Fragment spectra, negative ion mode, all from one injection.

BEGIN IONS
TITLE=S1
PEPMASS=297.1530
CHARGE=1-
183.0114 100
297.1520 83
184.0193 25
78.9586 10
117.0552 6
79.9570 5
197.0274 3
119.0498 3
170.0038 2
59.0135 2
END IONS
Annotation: Likely formula C16H26O3S ([M-H]-, ion C16H25O3S-). Class: Benzene and substituted derivatives. Confidence 0.97. tR 250 s. Collision energy 35.
Fragment ions: 297.1520: C16H25O3S- precursor | 184.0193: C8H8O3S-• | 183.0114: C8H7O3S- | 117.0552: C5H9O3-
Candidates for C16H26O3S [M-H]-, with the chance of each: 4-decan-3-ylbenzenesulfonic acid, CCCCCCCC(CC)c1ccc(S(=O)(=O)O)cc1 (12%) | 4-decan-2-ylbenzenesulfonic acid, CCCCCCCCC(C)c1ccc(S(=O)(=O)O)cc1 (7%) | 4-decylbenzenesulfonic acid, CCCCCCCCCCc1ccc(S(=O)(=O)O)cc1 (5%) | 4-decan-5-ylbenzenesulfonic acid, CCCCCC(CCCC)c1ccc(S(=O)(=O)O)cc1 (4%) | C10-LAS, CCCCCCC(CCC)c1ccc(S(=O)(=O)O)cc1 (4%) | other (68%)

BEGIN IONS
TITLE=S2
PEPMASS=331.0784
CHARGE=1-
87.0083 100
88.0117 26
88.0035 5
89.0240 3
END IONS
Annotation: Best formula C12H16N2O9 as [M-H]-; not identified further. tR 251 s. Collision energy 35.
Fragment ions: 88.0035: C2H2NO3- | 87.0083: C3H3O3-

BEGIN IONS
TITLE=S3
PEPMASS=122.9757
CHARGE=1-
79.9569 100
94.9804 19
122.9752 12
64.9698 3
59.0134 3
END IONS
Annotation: Likely formula C2H4O4S ([M-H]-, ion C2H3O4S-). Class: Organic sulfonic acids and derivatives. Confidence 1.00. tR 251 s. Collision energy 35.
Fragment ions: 122.9752: C2H3O4S- precursor | 94.9804: CH3O3S- (CO lost)
Candidates for C2H4O4S [M-H]-, with the chance of each: Sulfoacetaldehyde, O=CCS(=O)(=O)O (48%) | oxirane-2-sulfonic acid, O=S(=O)(O)C1CO1 (4%) | other (48%)

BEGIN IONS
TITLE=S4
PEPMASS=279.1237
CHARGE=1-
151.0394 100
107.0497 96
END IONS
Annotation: Likely formula C15H20O5 ([M-H]-, ion C15H19O5-). Class: Benzene and substituted derivatives. Confidence 0.99. tR 251 s. Collision energy 35.
Fragment ions: 151.0394: C8H7O3- | 107.0497: C7H7O-
Candidates for C15H20O5 [M-H]-, with the chance of each: 3-(4-carboxy-4-methylpentoxy)-4-methylbenzoic acid, Cc1ccc(C(=O)O)cc1OCCCC(C)(C)C(=O)O (12%) | other (88%)

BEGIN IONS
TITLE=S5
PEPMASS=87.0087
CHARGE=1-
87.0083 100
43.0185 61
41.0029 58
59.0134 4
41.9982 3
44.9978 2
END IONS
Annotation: Composition C3H3O3-; not identified further. Confidence 1.00. tR 251 s. Collision energy 35.
Fragment ions: 87.0083: C3H3O3- precursor | 59.0134: C2H3O2- (CO lost) | 43.0185: C2H3O- (CO2 lost) | 41.0029: C2HO- (CH2O2 lost)

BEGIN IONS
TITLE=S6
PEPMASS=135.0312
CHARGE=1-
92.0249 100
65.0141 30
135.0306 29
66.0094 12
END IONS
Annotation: Composition C5H3N4O-; not identified further. Class: Imidazopyrimidines. Confidence 1.00. tR 252 s. Collision energy 35.
Fragment ions: 135.0306: C5H3N4O- precursor | 92.0249: C4H2N3- (HNCO lost) | 65.0141: C3HN2- (C2H2N2O lost)

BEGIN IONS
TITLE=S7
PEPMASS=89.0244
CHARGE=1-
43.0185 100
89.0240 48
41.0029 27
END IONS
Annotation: Composition C3H5O3-; not identified further. Confidence 1.00. tR 252 s. Collision energy 35.
Fragment ions: 89.0240: C3H5O3- precursor | 43.0185: C2H3O- (CH2O2 lost) | 41.0029: C2HO- (CH4O2 lost)

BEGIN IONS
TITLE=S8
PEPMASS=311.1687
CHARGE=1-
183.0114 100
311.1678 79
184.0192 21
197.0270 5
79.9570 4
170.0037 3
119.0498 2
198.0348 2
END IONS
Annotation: Likely formula C17H28O3S ([M-H]-, ion C17H27O3S-). Class: Benzene and substituted derivatives. Confidence 0.99. tR 253 s. Collision energy 35.
Fragment ions: 311.1678: C17H27O3S- precursor | 197.0270: C9H9O3S- | 184.0192: C8H8O3S-• | 183.0114: C8H7O3S-
Candidates for C17H28O3S [M-H]-, with the chance of each: 4-undecan-3-ylbenzenesulfonic acid, CCCCCCCCC(CC)c1ccc(S(=O)(=O)O)cc1 (13%) | 4-undecan-6-ylbenzenesulfonic acid, CCCCCC(CCCCC)c1ccc(S(=O)(=O)O)cc1 (11%) | C11-LAS, CCCCCCC(CCCC)c1ccc(S(=O)(=O)O)cc1 (7%) | 4-undecan-2-ylbenzenesulfonic acid, CCCCCCCCCC(C)c1ccc(S(=O)(=O)O)cc1 (7%) | other (62%)

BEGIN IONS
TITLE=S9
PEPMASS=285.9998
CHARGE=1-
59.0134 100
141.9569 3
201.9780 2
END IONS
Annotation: Unknown. tR 253 s. Collision energy 35.

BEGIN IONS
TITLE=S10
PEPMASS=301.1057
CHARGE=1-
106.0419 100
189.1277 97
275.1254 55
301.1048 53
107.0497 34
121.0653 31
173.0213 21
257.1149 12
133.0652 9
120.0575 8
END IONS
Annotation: Likely formula C15H20O5 ([M+Na-2H]-, ion C15H18NaO5-). Class: Benzene and substituted derivatives. Another ion of the same compound would help confirm this. Confidence 0.92. tR 253 s. Collision energy 35.
Fragment ions: 301.1048: C15H18NaO5- precursor | 257.1149: C14H18NaO3- (CO2 lost) | 189.1277: C13H17O- | 173.0213: C8H6NaO3- | 133.0652: C9H9O- | 121.0653: C8H9O- | 107.0497: C7H7O- | 106.0419: C7H6O-•

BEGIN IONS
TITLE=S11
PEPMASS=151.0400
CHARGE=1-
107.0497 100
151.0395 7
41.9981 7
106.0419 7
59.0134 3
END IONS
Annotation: Composition C8H7O3-; not identified further. Confidence 1.00. tR 253 s. Collision energy 35.
Fragment ions: 151.0395: C8H7O3- precursor | 107.0497: C7H7O- (CO2 lost)

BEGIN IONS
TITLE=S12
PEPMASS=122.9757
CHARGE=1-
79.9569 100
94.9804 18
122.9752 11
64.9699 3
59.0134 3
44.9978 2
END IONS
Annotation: Likely formula C2H4O4S ([M-H]-, ion C2H3O4S-). Class: Organic sulfonic acids and derivatives. Confidence 1.00. tR 256 s. Collision energy 35.
Fragment ions: 122.9752: C2H3O4S- precursor | 94.9804: CH3O3S- (CO lost)
Candidates for C2H4O4S [M-H]-, with the chance of each: Sulfoacetaldehyde, O=CCS(=O)(=O)O (48%) | oxirane-2-sulfonic acid, O=S(=O)(O)C1CO1 (4%) | other (48%)

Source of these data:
Organism: Homo sapiens
Acquired on: Thermo Orbitrap Fusion Lumos Tribrid
Method: HILIC negative
Treatment: CD19 CAR T cell therapy
Material: bone marrow serum
Clinical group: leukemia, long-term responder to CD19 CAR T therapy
Time: day 28 after CAR T infusion
Run details: sample source: Bone marrow serum
Study: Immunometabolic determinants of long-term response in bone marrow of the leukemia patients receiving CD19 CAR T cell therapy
